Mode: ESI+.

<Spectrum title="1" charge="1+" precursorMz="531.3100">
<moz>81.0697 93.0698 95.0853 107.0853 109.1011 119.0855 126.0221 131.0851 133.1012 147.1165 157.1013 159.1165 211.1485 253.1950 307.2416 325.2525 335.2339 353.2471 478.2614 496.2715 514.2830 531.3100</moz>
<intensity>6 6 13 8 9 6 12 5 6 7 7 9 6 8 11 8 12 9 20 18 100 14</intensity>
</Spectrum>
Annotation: Ion formula probably C26H47N2O7S+. Confidence 0.69. Elutes at 4.9 min.
Peak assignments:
  m/z 81.0697 C6H9+
  m/z 93.0698 C7H9+
  m/z 95.0853 C7H11+
  m/z 107.0853 C8H11+
  m/z 109.1011 C8H13+
  m/z 119.0855 C9H11+
  m/z 126.0221 C2H8NO3S+
  m/z 131.0851 C10H11+
  m/z 133.1012 C10H13+
  m/z 147.1165 C11H15+
  m/z 157.1013 C12H13+
  m/z 159.1165 C12H15+
  m/z 211.1485 C16H19+
  m/z 253.1950 C19H25+
  m/z 325.2525 C23H33O+
  m/z 478.2614 C26H40NO5S+ (2 H2O + NH3 lost)
  m/z 496.2715 C26H42NO6S+ (H2O + NH3 lost)
  m/z 514.2830 C26H44NO7S+ (NH3 lost)
  m/z 531.3100 C26H47N2O7S+ (precursor)
Candidates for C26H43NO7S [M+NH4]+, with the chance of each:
  CC(=CCC(=O)NCCS(=O)(=O)O)C1CCC2C3C(O)C(O)C4CC(O)CCC4(C)C3CCC12C (in silico): 0.11
  CC(CC(O)C(=O)NCCS(=O)(=O)O)C1CCC2C3C(=O)CC4CC(O)CCC4(C)C3CCC12C (in silico): 0.04
  none of these: 0.85

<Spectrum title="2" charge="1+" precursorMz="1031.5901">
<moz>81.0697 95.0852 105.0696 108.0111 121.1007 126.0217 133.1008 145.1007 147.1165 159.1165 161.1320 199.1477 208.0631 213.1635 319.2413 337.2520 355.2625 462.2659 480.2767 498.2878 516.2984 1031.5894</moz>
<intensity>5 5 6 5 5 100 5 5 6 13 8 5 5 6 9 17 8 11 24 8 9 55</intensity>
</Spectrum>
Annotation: Composition C52H91N2O14S2+; not identified further. Likely class: Steroids and steroid derivatives. Confidence 1.00. Elutes at 4.9 min.
Peak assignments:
  m/z 81.0697 C6H9+
  m/z 95.0852 C7H11+
  m/z 105.0696 C8H9+
  m/z 108.0111 C2H6NO2S+
  m/z 121.1007 C9H13+
  m/z 126.0217 C2H8NO3S+
  m/z 133.1008 C10H13+
  m/z 145.1007 C11H13+
  m/z 147.1165 C11H15+
  m/z 159.1165 C12H15+
  m/z 161.1320 C12H17+
  m/z 199.1477 C15H19+
  m/z 208.0631 C7H14NO4S+
  m/z 213.1635 C16H21+
  m/z 355.2625 C24H35O2+
  m/z 462.2659 C26H40NO4S+
  m/z 480.2767 C26H42NO5S+
  m/z 498.2878 C26H44NO6S+
  m/z 1031.5894 C52H91N2O14S2+ (precursor)
Candidates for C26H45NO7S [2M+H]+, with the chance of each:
  taurohyocholic acid, CC(CCC(=O)NCCS(=O)(=O)O)C1CCC2C3C(O)C(O)C4CC(O)CCC4(C)C3CCC12C: 0.30
  none of these: 0.70

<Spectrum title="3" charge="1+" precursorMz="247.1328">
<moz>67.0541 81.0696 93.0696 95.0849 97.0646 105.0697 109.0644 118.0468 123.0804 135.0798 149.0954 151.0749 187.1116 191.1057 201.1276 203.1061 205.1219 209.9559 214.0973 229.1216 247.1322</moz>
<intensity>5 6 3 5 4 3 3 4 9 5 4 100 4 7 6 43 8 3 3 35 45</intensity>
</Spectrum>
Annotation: Composition C15H19O3+; not identified further. Likely class: Benzopyrans. Confidence 1.00. Elutes at 4.6 min.
Peak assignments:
  m/z 67.0541 C5H7+
  m/z 81.0696 C6H9+
  m/z 95.0849 C7H11+
  m/z 97.0646 C6H9O+
  m/z 123.0804 C8H11O+
  m/z 135.0798 C9H11O+
  m/z 151.0749 C9H11O2+ (C6H8O lost)
  m/z 187.1116 C13H15O+ (C2H4O2 lost)
  m/z 191.1057 C12H15O2+ (C3H4O lost)
  m/z 201.1276 C14H17O+ (CH2O2 lost)
  m/z 203.1061 C13H15O2+ (C2H4O lost)
  m/z 205.1219 C13H17O2+ (C2H2O lost)
  m/z 229.1216 C15H17O2+ (H2O lost)
  m/z 247.1322 C15H19O3+ (precursor)

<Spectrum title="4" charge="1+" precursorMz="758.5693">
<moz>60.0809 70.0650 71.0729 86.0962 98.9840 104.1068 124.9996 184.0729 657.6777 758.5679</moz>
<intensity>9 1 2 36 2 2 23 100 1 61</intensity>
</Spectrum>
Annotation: Lipid: PC 34:2 (C42H80NO8P, [M+H]+). Elutes at 4.7 min.
Peak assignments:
  m/z 60.0809 C3H10N+
  m/z 86.0962 C5H12N+
  m/z 124.9996 C2H6O4P+
  m/z 184.0729 C5H15NO4P+
  m/z 758.5679 C42H81NO8P+ (precursor)

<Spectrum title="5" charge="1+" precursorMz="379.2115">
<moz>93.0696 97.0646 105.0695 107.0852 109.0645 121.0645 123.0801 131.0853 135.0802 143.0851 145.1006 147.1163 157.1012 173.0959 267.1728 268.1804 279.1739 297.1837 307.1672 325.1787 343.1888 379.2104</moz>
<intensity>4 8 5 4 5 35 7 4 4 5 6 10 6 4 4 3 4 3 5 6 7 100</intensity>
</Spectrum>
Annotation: Composition C21H31O6+; not identified further. Likely class: Steroids and steroid derivatives. Confidence 1.00. Elutes at 4.5 min.
Peak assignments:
  m/z 93.0696 C7H9+
  m/z 97.0646 C6H9O+
  m/z 105.0695 C8H9+
  m/z 107.0852 C8H11+
  m/z 109.0645 C7H9O+
  m/z 121.0645 C8H9O+
  m/z 123.0801 C8H11O+
  m/z 131.0853 C10H11+
  m/z 135.0802 C9H11O+
  m/z 143.0851 C11H11+
  m/z 145.1006 C11H13+
  m/z 147.1163 C11H15+
  m/z 157.1012 C12H13+
  m/z 173.0959 C12H13O+
  m/z 267.1728 C19H23O+
  m/z 279.1739 C20H23O+
  m/z 297.1837 C20H25O2+ (CH6O4 lost)
  m/z 325.1787 C21H25O3+ (3 H2O lost)
  m/z 343.1888 C21H27O4+ (2 H2O lost)
  m/z 379.2104 C21H31O6+ (precursor)

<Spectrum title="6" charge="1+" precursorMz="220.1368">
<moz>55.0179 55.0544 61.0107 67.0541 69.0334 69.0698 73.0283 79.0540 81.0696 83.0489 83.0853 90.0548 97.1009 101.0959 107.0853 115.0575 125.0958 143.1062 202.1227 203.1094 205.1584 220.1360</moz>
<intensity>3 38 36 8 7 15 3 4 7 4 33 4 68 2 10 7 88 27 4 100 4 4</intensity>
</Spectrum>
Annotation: Composition C10H22NO2S+; not identified further. Likely class: Lactones. Confidence 0.96. Elutes at 4.5 min.
Peak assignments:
  m/z 55.0544 C4H7+
  m/z 61.0107 C2H5S+
  m/z 67.0541 C5H7+
  m/z 69.0334 C4H5O+
  m/z 69.0698 C5H9+
  m/z 79.0540 C6H7+
  m/z 81.0696 C6H9+
  m/z 83.0853 C6H11+
  m/z 97.1009 C7H13+
  m/z 107.0853 C8H11+
  m/z 115.0575 C6H11S+
  m/z 125.0958 C8H13O+ (C2H9NOS lost)
  m/z 143.1062 C8H15O2+ (C2H7NS lost)
  m/z 203.1094 C10H19O2S+ (NH3 lost)
  m/z 220.1360 C10H22NO2S+ (precursor)

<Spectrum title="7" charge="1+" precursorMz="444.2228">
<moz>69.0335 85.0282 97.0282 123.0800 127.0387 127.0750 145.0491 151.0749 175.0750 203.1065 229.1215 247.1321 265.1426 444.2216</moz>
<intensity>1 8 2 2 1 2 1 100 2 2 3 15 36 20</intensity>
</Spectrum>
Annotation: Ion C21H34NO9+, likely [M+NH4]+ of C21H30O9; structure open. Confidence 0.99. Elutes at 4.6 min.
Peak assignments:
  m/z 85.0282 C4H5O2+
  m/z 151.0749 C9H11O2+
  m/z 247.1321 C15H19O3+
  m/z 265.1426 C15H21O4+
  m/z 444.2216 C21H34NO9+ (precursor)
Candidates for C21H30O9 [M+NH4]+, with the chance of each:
  gamma-CEHC Glc, Cc1c(OC2OC(CO)C(O)C(O)C2O)cc2c(c1C)OC(C)(CCC(=O)O)CC2: 0.37
  none of these: 0.63

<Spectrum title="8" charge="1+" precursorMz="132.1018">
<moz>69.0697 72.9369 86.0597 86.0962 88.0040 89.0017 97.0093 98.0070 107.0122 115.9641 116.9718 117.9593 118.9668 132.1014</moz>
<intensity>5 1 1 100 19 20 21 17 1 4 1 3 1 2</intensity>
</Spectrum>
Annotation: Ion C6H14NO2+, likely [M+H]+ of C6H13NO2; structure open. Likely class: Carboxylic acids and derivatives. Confidence 1.00. Elutes at 5.0 min.
Peak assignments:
  m/z 69.0697 C5H9+ (CH5NO2 lost)
  m/z 86.0962 C5H12N+ (CH2O2 lost)
  m/z 132.1014 C6H14NO2+ (precursor)
Candidates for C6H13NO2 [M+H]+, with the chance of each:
  Leucine, CC(C)CC(N)C(=O)O: 0.13
  Isoleucine, CCC(C)C(N)C(=O)O: 0.06
  Norleucine, CCCCC(N)C(=O)O: 0.04
  none of these: 0.77

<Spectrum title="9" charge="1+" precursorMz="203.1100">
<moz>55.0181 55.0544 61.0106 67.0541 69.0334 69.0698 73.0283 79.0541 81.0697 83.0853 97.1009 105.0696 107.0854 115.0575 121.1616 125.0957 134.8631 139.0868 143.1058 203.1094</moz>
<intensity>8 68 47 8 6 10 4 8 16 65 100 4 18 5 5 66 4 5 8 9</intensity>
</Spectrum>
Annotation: Composition C10H19O2S+; not identified further. Confidence 0.98. Elutes at 4.5 min.
Peak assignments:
  m/z 55.0181 C3H3O+
  m/z 55.0544 C4H7+
  m/z 61.0106 C2H5S+
  m/z 67.0541 C5H7+
  m/z 69.0334 C4H5O+
  m/z 69.0698 C5H9+
  m/z 73.0283 C3H5O2+
  m/z 79.0541 C6H7+
  m/z 81.0697 C6H9+
  m/z 83.0853 C6H11+
  m/z 97.1009 C7H13+
  m/z 105.0696 C8H9+ (C2H10O2S lost)
  m/z 107.0854 C8H11+ (C2H8O2S lost)
  m/z 115.0575 C6H11S+ (C4H8O2 lost)
  m/z 125.0957 C8H13O+ (C2H6OS lost)
  m/z 143.1058 C8H15O2+ (C2H4S lost)
  m/z 203.1094 C10H19O2S+ (precursor)

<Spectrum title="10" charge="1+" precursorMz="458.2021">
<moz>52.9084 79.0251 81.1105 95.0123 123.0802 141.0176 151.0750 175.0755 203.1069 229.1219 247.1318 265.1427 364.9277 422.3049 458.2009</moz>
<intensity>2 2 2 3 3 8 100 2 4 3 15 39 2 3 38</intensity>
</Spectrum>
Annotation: Ion C21H32NO10+, likely [M+NH4]+ of C21H28O10; structure open. Likely class: Organooxygen compounds. Confidence 0.97. Elutes at 4.6 min.
Peak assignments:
  m/z 141.0176 C6H5O4+
  m/z 151.0750 C9H11O2+
  m/z 247.1318 C15H19O3+
  m/z 265.1427 C15H21O4+
  m/z 458.2009 C21H32NO10+ (precursor)
Candidates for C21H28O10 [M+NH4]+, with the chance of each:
  gamma-CEHC glucuronide, Cc1c(OC2OC(C(=O)O)C(O)C(O)C2O)cc2c(c1C)OC(C)(CCC(=O)O)CC2: 0.45
  none of these: 0.55

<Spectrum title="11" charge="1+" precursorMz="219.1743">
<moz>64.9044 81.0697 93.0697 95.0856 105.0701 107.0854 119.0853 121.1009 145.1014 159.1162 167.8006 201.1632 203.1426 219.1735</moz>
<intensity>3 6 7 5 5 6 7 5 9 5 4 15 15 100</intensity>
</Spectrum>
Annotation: Composition C15H23O+; not identified further. Confidence 1.00. Elutes at 4.6 min.
Peak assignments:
  m/z 81.0697 C6H9+
  m/z 93.0697 C7H9+
  m/z 95.0856 C7H11+
  m/z 105.0701 C8H9+
  m/z 107.0854 C8H11+
  m/z 119.0853 C9H11+
  m/z 121.1009 C9H13+ (C6H10O lost)
  m/z 145.1014 C11H13+ (C4H10O lost)
  m/z 159.1162 C12H15+ (C3H8O lost)
  m/z 201.1632 C15H21+ (H2O lost)
  m/z 203.1426 C14H19O+ (CH4 lost)
  m/z 219.1735 C15H23O+ (precursor)

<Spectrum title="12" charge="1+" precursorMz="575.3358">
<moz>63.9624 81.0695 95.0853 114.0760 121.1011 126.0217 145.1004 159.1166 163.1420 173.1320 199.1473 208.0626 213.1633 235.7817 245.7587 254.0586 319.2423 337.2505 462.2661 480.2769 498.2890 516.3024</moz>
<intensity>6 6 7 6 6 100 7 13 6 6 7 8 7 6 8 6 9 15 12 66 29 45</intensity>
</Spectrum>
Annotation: Ion C28H51N2O8S+, likely [M+NH4]+ of C28H47NO8S; structure open. Likely class: Steroids and steroid derivatives. Confidence 0.92. Elutes at 4.9 min.
Peak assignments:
  m/z 81.0695 C6H9+
  m/z 95.0853 C7H11+
  m/z 121.1011 C9H13+
  m/z 126.0217 C2H8NO3S+
  m/z 145.1004 C11H13+
  m/z 159.1166 C12H15+
  m/z 173.1320 C13H17+
  m/z 199.1473 C15H19+
  m/z 213.1633 C16H21+
  m/z 337.2505 C16H37N2O3S+
  m/z 462.2661 C26H40NO4S+
  m/z 480.2769 C26H42NO5S+ (C2H9NO3 lost)
  m/z 498.2890 C26H44NO6S+ (C2H7NO2 lost)

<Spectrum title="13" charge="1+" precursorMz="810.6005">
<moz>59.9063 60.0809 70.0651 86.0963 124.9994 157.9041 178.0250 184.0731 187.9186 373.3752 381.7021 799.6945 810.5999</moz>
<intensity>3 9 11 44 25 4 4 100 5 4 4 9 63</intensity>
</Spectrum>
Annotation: [M+H]+ of PC 38:4, C46H84NO8P (rule-based lipid annotation). Sum composition; the individual chains are not resolved. Elutes at 4.9 min.
Peak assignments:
  m/z 60.0809 C3H10N+
  m/z 70.0651 C4H8N+
  m/z 86.0963 C5H12N+
  m/z 124.9994 C2H6O4P+
  m/z 184.0731 C5H15NO4P+
  m/z 810.5999 C46H85NO8P+ (precursor)

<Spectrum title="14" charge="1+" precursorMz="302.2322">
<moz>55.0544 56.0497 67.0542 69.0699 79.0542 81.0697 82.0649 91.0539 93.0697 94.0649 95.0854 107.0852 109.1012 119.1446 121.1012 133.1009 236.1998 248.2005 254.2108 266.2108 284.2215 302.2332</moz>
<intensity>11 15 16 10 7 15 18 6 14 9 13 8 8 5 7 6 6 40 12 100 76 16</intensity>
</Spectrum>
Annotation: Composition C16H32NO4+; not identified further. Confidence 1.00. Elutes at 4.9 min.
Peak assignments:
  m/z 55.0544 C4H7+
  m/z 56.0497 C3H6N+
  m/z 67.0542 C5H7+
  m/z 69.0699 C5H9+
  m/z 79.0542 C6H7+
  m/z 81.0697 C6H9+
  m/z 82.0649 C5H8N+
  m/z 91.0539 C7H7+
  m/z 93.0697 C7H9+
  m/z 94.0649 C6H8N+
  m/z 95.0854 C7H11+
  m/z 107.0852 C8H11+
  m/z 109.1012 C8H13+
  m/z 121.1012 C9H13+
  m/z 133.1009 C10H13+
  m/z 236.1998 C15H26NO+ (CH6O3 lost)
  m/z 248.2005 C16H26NO+ (3 H2O lost)
  m/z 254.2108 C15H28NO2+ (CH4O2 lost)
  m/z 266.2108 C16H28NO2+ (2 H2O lost)
  m/z 284.2215 C16H30NO3+ (H2O lost)
  m/z 302.2332 C16H32NO4+ (precursor)
Candidates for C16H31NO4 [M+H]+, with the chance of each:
  O=C(O)CCCCCCCCCC1CCC(O)C(CO)N1 (in silico): 0.11
  none of these: 0.89

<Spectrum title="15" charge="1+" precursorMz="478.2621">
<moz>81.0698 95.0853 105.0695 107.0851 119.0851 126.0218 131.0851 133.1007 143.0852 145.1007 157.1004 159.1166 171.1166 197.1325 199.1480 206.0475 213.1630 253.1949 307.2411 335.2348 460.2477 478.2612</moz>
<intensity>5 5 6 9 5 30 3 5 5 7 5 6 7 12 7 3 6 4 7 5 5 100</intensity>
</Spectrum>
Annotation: Level 3: related to the [M+H-2H2O]+ ion of (((3a,7a,22S)-3,7,22-trihydroxy-24-oxocholan-24-yl)amino)ethanesulfonic acid, CC(CC(O)C(=O)NCCS(=O)(=O)O)C1CCC2C3C(O)CC4CC(O)CCC4(C)C3CCC12C, with -H2 (-2.0157 Da). Ion formula C26H40NO5S+. The formula is firmer than the structure. Elutes at 5.0 min.
Peak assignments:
  m/z 81.0698 C6H9+
  m/z 95.0853 C7H11+
  m/z 105.0695 C8H9+
  m/z 107.0851 C8H11+
  m/z 119.0851 C9H11+
  m/z 126.0218 C2H8NO3S+
  m/z 131.0851 C10H11+
  m/z 133.1007 C10H13+
  m/z 143.0852 C11H11+
  m/z 145.1007 C11H13+
  m/z 157.1004 C12H13+
  m/z 159.1166 C12H15+
  m/z 171.1166 C13H15+
  m/z 197.1325 C15H17+
  m/z 199.1480 C15H19+
  m/z 206.0475 C7H12NO4S+
  m/z 213.1630 C16H21+
  m/z 253.1949 C19H25+
  m/z 307.2411 C23H31+
  m/z 478.2612 C26H40NO5S+ (precursor)

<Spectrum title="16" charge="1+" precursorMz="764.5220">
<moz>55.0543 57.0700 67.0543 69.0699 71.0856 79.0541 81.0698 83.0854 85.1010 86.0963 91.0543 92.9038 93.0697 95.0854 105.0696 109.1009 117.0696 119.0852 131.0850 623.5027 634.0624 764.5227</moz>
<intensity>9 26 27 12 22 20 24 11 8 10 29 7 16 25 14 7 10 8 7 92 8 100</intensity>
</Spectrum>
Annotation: Lipid: PE 38:6 (C43H74NO8P, [M+H]+). Only the total of carbons and double bonds is known. Elutes at 5.0 min.
Peak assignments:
  m/z 55.0543 C4H7+
  m/z 57.0700 C4H9+
  m/z 67.0543 C5H7+
  m/z 69.0699 C5H9+
  m/z 71.0856 C5H11+
  m/z 79.0541 C6H7+
  m/z 81.0698 C6H9+
  m/z 83.0854 C6H11+
  m/z 85.1010 C6H13+
  m/z 91.0543 C7H7+
  m/z 93.0697 C7H9+
  m/z 95.0854 C7H11+
  m/z 105.0696 C8H9+
  m/z 109.1009 C8H13+
  m/z 117.0696 C9H9+
  m/z 119.0852 C9H11+
  m/z 131.0850 C10H11+
  m/z 623.5027 C41H67O4+
  m/z 764.5227 C43H75NO8P+ (precursor)

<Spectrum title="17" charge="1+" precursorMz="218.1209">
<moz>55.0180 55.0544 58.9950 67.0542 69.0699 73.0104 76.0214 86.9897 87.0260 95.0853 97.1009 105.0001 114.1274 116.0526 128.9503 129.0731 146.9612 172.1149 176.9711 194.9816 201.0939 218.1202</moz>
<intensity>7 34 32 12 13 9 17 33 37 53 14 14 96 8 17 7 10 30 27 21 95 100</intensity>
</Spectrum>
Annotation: Ion C10H20NO2S+, likely [M+H]+ of C10H19NO2S; structure open. Likely class: Carboxylic acids and derivatives. Confidence 0.98. Elutes at 4.8 min.
Peak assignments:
  m/z 55.0180 C3H3O+
  m/z 55.0544 C4H7+
  m/z 58.9950 C2H3S+
  m/z 67.0542 C5H7+
  m/z 69.0699 C5H9+
  m/z 73.0104 C3H5S+
  m/z 76.0214 C2H6NS+
  m/z 86.9897 C3H3OS+
  m/z 87.0260 C4H7S+
  m/z 95.0853 C7H11+
  m/z 97.1009 C7H13+
  m/z 105.0001 C3H5O2S+
  m/z 114.1274 C7H16N+
  m/z 116.0526 C5H10NS+
  m/z 129.0731 C7H13S+ (C3H7NO2 lost)
  m/z 172.1149 C9H18NS+ (CH2O2 lost)
  m/z 201.0939 C10H17O2S+ (NH3 lost)
  m/z 218.1202 C10H20NO2S+ (precursor)
Candidates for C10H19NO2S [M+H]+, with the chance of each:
  2-hexyl-1,3-thiazolidine-4-carboxylic acid, CCCCCCC1NC(C(=O)O)CS1: 0.38
  none of these: 0.62

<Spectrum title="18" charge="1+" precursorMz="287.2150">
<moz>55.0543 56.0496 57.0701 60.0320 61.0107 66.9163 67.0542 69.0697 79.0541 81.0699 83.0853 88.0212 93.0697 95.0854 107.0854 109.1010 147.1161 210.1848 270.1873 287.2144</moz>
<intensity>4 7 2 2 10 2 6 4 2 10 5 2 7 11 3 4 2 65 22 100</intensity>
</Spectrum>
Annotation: Composition C15H31N2OS+; not identified further. Confidence 0.97. Elutes at 4.8 min.
Peak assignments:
  m/z 55.0543 C4H7+
  m/z 56.0496 C3H6N+
  m/z 61.0107 C2H5S+
  m/z 67.0542 C5H7+
  m/z 69.0697 C5H9+
  m/z 81.0699 C6H9+
  m/z 83.0853 C6H11+
  m/z 93.0697 C7H9+
  m/z 95.0854 C7H11+
  m/z 107.0854 C8H11+
  m/z 109.1010 C8H13+
  m/z 210.1848 C13H24NO+ (C2H7NS lost)
  m/z 270.1873 C15H28NOS+ (NH3 lost)
  m/z 287.2144 C15H31N2OS+ (precursor)

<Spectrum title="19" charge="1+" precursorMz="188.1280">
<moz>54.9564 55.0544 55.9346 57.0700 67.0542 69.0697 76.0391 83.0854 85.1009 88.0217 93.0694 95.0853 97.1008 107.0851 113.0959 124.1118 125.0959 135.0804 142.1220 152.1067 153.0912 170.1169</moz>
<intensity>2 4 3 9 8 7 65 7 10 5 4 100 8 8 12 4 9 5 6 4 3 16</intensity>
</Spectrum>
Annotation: Composition C9H18NO3+; not identified further. Likely class: Carboxylic acids and derivatives. Confidence 0.99. Elutes at 4.7 min.
Peak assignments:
  m/z 55.0544 C4H7+
  m/z 57.0700 C4H9+
  m/z 67.0542 C5H7+
  m/z 69.0697 C5H9+
  m/z 76.0391 C2H6NO2+
  m/z 83.0854 C6H11+
  m/z 85.1009 C6H13+
  m/z 95.0853 C7H11+ (C2H7NO3 lost)
  m/z 97.1008 C7H13+ (C2H5NO3 lost)
  m/z 107.0851 C8H11+ (CH7NO3 lost)
  m/z 113.0959 C7H13O+ (C2H5NO2 lost)
  m/z 124.1118 C8H14N+ (CH2O2 + H2O lost)
  m/z 125.0959 C8H13O+ (CH5NO2 lost)
  m/z 135.0804 C9H11O+ (2 H2O + NH3 lost)
  m/z 142.1220 C8H16NO+ (CH2O2 lost)
  m/z 170.1169 C9H16NO2+ (H2O lost)

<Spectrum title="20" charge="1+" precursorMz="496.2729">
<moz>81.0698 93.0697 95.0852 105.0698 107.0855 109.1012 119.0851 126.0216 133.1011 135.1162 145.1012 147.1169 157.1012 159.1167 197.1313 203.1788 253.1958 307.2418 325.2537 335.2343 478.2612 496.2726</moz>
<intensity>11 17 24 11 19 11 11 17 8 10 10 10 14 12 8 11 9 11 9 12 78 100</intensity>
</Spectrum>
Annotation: Composition C26H42NO6S+; not identified further. Likely class: Steroids and steroid derivatives. Confidence 0.99. Elutes at 4.9 min.
Peak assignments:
  m/z 81.0698 C6H9+
  m/z 93.0697 C7H9+
  m/z 95.0852 C7H11+
  m/z 105.0698 C8H9+
  m/z 107.0855 C8H11+
  m/z 109.1012 C8H13+
  m/z 119.0851 C9H11+
  m/z 126.0216 C2H8NO3S+
  m/z 133.1011 C10H13+
  m/z 135.1162 C10H15+
  m/z 145.1012 C11H13+
  m/z 147.1169 C11H15+
  m/z 157.1012 C12H13+
  m/z 159.1167 C12H15+
  m/z 197.1313 C15H17+
  m/z 203.1788 C15H23+
  m/z 307.2418 C23H31+
  m/z 478.2612 C26H40NO5S+ (H2O lost)
  m/z 496.2726 C26H42NO6S+ (precursor)

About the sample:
Sample origin: Mus musculus
Instrument: Q Exactive
Study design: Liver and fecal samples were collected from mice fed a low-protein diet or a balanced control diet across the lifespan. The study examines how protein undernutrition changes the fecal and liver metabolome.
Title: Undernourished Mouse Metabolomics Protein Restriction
